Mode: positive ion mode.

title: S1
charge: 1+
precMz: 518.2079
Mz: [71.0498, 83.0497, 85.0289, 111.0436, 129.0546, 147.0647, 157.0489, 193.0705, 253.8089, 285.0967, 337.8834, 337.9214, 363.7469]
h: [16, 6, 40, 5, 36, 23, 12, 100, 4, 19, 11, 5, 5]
ann: ["C4H7O+", "C5H7O+", "C4H5O2+", "C6H7O2+", "C6H9O3+", "C6H11O4+", "C7H9O4+", "C7H13O6+", null, null, null, null, null]
ID: Likely formula C19H32O15 ([M+NH4]+, ion C19H36NO15+). Likely class: Organooxygen compounds. Elutes at 1.9 min.

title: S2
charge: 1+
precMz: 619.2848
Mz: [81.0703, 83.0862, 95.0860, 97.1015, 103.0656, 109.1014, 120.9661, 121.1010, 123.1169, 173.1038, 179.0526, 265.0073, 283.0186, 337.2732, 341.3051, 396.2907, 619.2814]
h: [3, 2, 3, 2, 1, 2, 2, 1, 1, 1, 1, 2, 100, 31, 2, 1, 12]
ann: [null, null, null, null, null, null, null, null, null, null, null, null, "C6H13NaO9P+", null, null, null, "precursor"]
ID: Lipid LPI 18:2 (C27H49O12P, [M+Na]+); chains and positions are not fixed. Elutes at 7.2 min.

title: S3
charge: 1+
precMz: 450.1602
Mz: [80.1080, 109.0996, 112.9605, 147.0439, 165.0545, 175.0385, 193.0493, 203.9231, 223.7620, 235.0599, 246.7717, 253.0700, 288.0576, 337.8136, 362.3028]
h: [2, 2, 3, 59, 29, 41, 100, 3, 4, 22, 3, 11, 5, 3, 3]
ann: [null, null, null, "C9H7O2+", "C9H9O3+", "C10H7O3+", "C10H9O4+", null, null, "C12H11O5+", null, "C12H13O6+", null, null, null]
ID: Putatively Asperulosidic acid (C18H24O12, [M+NH4]+): CC(=O)OCC1=CC(O)C2C(C(=O)O)=COC(OC3OC(CO)C(O)C(O)C3O)C12 No standard was run, so an isomer is possible. Compound class: Prenol lipids. Elutes at 3.4 min.

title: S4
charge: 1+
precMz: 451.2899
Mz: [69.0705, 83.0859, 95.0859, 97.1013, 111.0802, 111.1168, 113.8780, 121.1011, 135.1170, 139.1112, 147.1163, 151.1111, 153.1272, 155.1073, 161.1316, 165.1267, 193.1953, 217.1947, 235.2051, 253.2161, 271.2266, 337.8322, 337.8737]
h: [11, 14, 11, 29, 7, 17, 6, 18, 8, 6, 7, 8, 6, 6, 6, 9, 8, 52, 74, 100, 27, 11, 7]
ann: ["C5H9+", "C6H11+", "C7H11+", "C7H13+", "C7H11O+", "C8H15+", null, "C9H13+", "C10H15+", "C9H15O+", "C11H15+", "C10H15O+", "C10H17O+", "C9H15O2+", null, "C11H17O+", "C14H25+", "C16H25+", "C16H27O+", "C16H29O2+", "C16H31O3+", null, null]
ID: Likely formula C22H42O9 ([M+H]+, ion C22H43O9+). Elutes at 5.0 min.

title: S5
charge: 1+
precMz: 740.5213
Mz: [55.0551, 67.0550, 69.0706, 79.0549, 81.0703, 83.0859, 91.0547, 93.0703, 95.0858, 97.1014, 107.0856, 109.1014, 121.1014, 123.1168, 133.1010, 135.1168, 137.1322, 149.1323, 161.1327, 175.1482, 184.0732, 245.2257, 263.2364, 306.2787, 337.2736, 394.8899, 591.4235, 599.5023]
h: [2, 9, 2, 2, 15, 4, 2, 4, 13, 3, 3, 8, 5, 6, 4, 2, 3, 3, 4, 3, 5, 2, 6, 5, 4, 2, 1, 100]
ann: [null, "C5H7+", null, null, "C6H9+", "C6H11+", null, null, "C7H11+", null, null, "C8H13+", "C9H13+", "C9H15+", null, null, null, null, null, null, "C5H15NO4P+", null, "C18H31O+", "C20H36NO+", "C21H37O3+", null, null, "C39H67O4+"]
ID: Composition C41H75NO8P+; not identified further. Likely class: Glycerophospholipids. Elutes at 7.8 min.

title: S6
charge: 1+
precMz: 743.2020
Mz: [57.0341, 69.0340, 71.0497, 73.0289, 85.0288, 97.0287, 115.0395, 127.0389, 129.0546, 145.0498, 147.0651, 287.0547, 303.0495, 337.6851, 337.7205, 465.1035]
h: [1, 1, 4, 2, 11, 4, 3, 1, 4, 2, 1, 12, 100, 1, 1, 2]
ann: [null, null, "C4H7O+", null, "C4H5O2+", null, null, null, "C6H9O3+", null, null, "C15H11O6+", "C15H11O7+", null, null, null]
ID: Composition C32H39O20+; not identified further. Likely class: Flavonoids. Elutes at 4.0 min.

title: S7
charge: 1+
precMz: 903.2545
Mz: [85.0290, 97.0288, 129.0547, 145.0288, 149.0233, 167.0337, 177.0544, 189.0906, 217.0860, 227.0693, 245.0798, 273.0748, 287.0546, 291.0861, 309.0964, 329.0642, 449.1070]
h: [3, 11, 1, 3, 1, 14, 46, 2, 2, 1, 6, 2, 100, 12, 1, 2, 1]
ann: [null, "C5H5O2+", null, null, null, "C8H7O4+", "C10H9O3+", null, null, null, null, null, "C15H11O6+", "C15H15O6+", null, null, null]
ID: Composition C42H47O22+; not identified further. Likely class: Flavonoids. Elutes at 4.9 min.

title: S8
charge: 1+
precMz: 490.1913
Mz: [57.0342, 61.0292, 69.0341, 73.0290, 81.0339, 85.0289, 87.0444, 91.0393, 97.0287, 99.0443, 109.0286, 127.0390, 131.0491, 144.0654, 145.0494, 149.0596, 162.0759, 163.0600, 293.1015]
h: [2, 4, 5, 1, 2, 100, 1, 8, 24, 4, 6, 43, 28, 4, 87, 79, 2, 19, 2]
ann: ["C3H5O+", "C2H5O2+", "C4H5O+", "C3H5O2+", "C5H5O+", "C4H5O2+", "C4H7O2+", "C3H7O3+", "C5H5O2+", "C5H7O2+", "C6H5O2+", "C6H7O3+", "C9H7O+", null, "C6H9O4+", "C9H9O2+", null, "C6H11O5+", null]
ID: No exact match. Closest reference: a known compound, C=CCc1ccc(OC2OC(COC3OC(CO)C(O)C(O)C3O)C(O)C(O)C2O)c(O)c1 ([M+NH4]+ 492.2076), shifted by -2.0157 (-H2). 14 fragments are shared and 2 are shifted. Ion C21H32NO12+, neutral C21H28O12. The link is tentative. Elutes at 4.3 min.

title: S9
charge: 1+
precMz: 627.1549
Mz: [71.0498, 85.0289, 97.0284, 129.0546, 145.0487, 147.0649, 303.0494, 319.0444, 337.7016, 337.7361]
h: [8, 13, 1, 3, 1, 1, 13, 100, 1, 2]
ann: ["C4H7O+", "C4H5O2+", null, null, null, null, "C15H11O7+", "C15H11O8+", null, null]
ID: Composition C27H31O17+; not identified further. Likely class: Flavonoids. Elutes at 4.1 min.

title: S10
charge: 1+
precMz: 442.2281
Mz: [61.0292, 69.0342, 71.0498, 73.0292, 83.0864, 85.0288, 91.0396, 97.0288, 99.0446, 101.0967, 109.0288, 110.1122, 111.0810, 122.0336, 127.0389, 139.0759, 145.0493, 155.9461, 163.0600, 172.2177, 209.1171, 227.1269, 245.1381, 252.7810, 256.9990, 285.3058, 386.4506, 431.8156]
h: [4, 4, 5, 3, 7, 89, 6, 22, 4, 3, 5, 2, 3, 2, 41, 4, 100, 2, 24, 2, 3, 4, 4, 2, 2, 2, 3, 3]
ann: [null, "C4H5O+", "C4H7O+", null, "C6H11+", "C4H5O2+", "C3H7O3+", "C5H5O2+", null, null, "C6H5O2+", null, null, null, "C6H7O3+", "C8H11O2+", "C6H9O4+", null, "C6H11O5+", null, null, null, "C12H21O5+", null, null, null, null, null]
ID: Likely formula C18H32O11 ([M+NH4]+, ion C18H36NO11+). Likely class: Fatty Acyls. Elutes at 3.9 min.

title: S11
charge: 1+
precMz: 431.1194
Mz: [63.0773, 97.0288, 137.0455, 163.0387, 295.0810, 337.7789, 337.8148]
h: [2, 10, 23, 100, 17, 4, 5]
ann: [null, "C5H5O2+", null, "C9H7O3+", "C14H15O7+", null, null]
ID: Likely formula C19H18N4O8 ([M+H]+, ion C19H19N4O8+). Elutes at 4.2 min.

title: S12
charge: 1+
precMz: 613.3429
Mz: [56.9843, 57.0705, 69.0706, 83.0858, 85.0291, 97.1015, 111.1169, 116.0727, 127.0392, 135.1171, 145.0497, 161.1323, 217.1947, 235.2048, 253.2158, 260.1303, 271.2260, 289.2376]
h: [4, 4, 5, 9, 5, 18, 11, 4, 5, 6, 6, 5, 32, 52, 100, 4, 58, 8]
ann: [null, null, "C5H9+", "C6H11+", "C4H5O2+", "C7H13+", "C8H15+", null, "C6H7O3+", "C10H15+", "C6H9O4+", "C12H17+", "C16H25+", "C16H27O+", "C16H29O2+", null, "C16H31O3+", "C16H33O4+"]
ID: Composition C28H53O14+; not identified further. Elutes at 5.0 min.

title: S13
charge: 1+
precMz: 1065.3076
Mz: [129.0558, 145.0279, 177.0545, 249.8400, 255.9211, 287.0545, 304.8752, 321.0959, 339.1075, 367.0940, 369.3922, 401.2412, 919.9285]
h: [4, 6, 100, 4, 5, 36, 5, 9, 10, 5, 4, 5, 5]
ann: ["C6H9O3+", "C9H5O2+", "C10H9O3+", null, null, "C15H11O6+", null, "C16H17O7+", "C16H19O8+", null, null, null, null]
ID: Likely formula C48H56O27 ([M+H]+, ion C48H57O27+). Likely class: Flavonoids. Elutes at 4.4 min.

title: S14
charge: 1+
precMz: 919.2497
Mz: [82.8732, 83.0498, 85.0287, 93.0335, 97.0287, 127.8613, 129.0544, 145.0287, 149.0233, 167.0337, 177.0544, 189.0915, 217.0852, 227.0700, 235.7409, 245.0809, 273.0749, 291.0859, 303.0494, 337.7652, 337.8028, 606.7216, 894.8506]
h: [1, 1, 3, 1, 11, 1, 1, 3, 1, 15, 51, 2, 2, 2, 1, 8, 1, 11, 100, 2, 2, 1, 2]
ann: [null, null, null, null, "C5H5O2+", null, null, null, null, "C8H7O4+", "C10H9O3+", null, null, null, null, "C14H13O4+", null, "C15H15O6+", "C15H11O7+", null, null, null, null]
ID: Composition C42H47O23+; not identified further. Likely class: Flavonoids. Elutes at 4.7 min.

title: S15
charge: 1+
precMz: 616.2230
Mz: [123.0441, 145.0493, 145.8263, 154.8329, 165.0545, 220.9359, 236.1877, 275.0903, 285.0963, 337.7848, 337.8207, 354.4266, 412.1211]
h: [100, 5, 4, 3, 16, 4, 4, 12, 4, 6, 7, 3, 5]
ann: ["C7H7O2+", "C6H9O4+", null, null, "C9H9O3+", null, null, null, "C13H17O7+", null, null, null, null]
ID: Likely formula C27H34O15 ([M+NH4]+, ion C27H38NO15+). Likely class: Flavonoids. Elutes at 3.9 min.
Possible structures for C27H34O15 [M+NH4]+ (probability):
OCC1OC(Oc2ccc3c(c2)OC(c2ccc(O)c(OC4OC(CO)C(O)C(O)C4O)c2)C(O)C3)C(O)C(O)C1O (in silico) (0.09)
OCC1OC(Oc2ccc3c(c2)OC(c2ccc(OC4OC(CO)C(O)C(O)C4O)c(O)c2)C(O)C3)C(O)C(O)C1O (in silico) (0.03)
something else (0.88)

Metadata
Source: Squamellaria kajewskii
Acquired on: Orbitrap Fusion
This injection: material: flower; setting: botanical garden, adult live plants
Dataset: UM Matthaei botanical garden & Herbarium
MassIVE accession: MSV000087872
